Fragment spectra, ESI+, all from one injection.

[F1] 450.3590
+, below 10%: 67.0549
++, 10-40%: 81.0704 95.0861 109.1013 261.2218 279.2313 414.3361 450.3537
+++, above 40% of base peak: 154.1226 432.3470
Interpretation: The ion is best explained as C27H48NO4+. It comes off at 6.1 min.
Peaks:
- 450.3537: precursor
- 432.3470: C27H46NO3+ loss of H2O
- 414.3361: C27H44NO2+ loss of 2 H2O
- 279.2313: C18H31O2+
- 261.2218: C18H29O+
- 154.1226: C9H16NO+
- 109.1013: C8H13+
- 95.0861: C7H11+
- 81.0704: C6H9+
- 67.0549: C5H7+

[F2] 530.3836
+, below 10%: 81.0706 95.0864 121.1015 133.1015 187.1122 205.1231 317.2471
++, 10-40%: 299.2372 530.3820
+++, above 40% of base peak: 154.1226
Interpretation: Ion formula C32H52NO5+; adduct and structure open. Estimated probability 0.91. It comes off at 6.1 min.
Peaks:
- 530.3820: precursor
- 317.2471: C21H33O2+
- 299.2372: C21H31O+
- 205.1231: C13H17O2+
- 187.1122: C13H15O+
- 154.1226: C9H16NO+
- 133.1015: C10H13+
- 121.1015: C9H13+
- 95.0864: C7H11+
- 81.0706: C6H9+

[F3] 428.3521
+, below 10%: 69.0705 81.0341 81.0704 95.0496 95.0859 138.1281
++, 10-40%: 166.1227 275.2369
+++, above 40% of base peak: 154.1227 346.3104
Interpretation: Ion formula probably C28H46NO2+. Estimated probability 0.74. It comes off at 6.1 min.
Peaks:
- 346.3104: C23H40NO+ loss of C5H6O
- 275.2369: C19H31O+
- 166.1227: C10H16NO+
- 154.1227: C9H16NO+
- 138.1281: C9H16N+
- 95.0859: C7H11+
- 95.0496: C6H7O+
- 81.0704: C6H9+
- 81.0341: C5H5O+

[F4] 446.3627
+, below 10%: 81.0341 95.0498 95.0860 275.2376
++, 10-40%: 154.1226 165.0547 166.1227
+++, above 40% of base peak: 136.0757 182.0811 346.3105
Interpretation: Ion formula C28H48NO3+; adduct and structure open. Estimated probability 0.94. It comes off at 6.1 min.
Possible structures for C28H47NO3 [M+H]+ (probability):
- CCCCCCCCC=CCCCCCCCCCNC(Cc1ccc(O)cc1)C(=O)O (in silico) 0.14
- something else 0.86
Peaks:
- 346.3105: C23H40NO+
- 275.2376: C19H31O+
- 182.0811: C9H12NO3+
- 166.1227: C10H16NO+
- 165.0547: C9H9O3+
- 154.1226: C9H16NO+
- 136.0757: C8H10NO+
- 95.0860: C7H11+
- 95.0498: C6H7O+
- 81.0341: C5H5O+

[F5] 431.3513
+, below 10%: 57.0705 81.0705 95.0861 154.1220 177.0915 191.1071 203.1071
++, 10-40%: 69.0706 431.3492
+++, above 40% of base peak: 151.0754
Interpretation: Ion formula C28H47O3+; adduct and structure open. Class: Prenol lipids. Estimated probability 1.00. It comes off at 6.2 min.
Peaks:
- 431.3492: precursor
- 203.1071: C13H15O2+
- 191.1071: C12H15O2+
- 177.0915: C11H13O2+
- 151.0754: C9H11O2+
- 95.0861: C7H11+
- 81.0705: C6H9+
- 69.0706: C5H9+
- 57.0705: C4H9+

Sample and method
Organism: Homo sapiens
Mass spectrometer: Q Exactive
Sample: time: visit T3; method: C18 reverse phase, ESI positive, Q Exactive; clinical group: rheumatoid arthritis; extract: methanol-water (1:1); material: feces; treatment: anti-inflammatory diet
Project: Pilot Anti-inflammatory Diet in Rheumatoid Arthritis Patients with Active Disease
